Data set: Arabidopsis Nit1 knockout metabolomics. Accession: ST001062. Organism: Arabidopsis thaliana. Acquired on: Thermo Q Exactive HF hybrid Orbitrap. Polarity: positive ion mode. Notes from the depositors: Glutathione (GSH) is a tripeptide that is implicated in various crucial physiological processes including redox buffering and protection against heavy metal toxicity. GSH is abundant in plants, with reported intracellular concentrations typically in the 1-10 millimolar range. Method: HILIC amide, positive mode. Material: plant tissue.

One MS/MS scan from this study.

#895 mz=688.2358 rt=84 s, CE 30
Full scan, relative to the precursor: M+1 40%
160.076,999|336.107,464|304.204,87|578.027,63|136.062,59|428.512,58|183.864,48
Composition C32H38N3O14+; not identified further. This ion alone may not settle the call.
Peak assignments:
  160.076 C10H10NO+
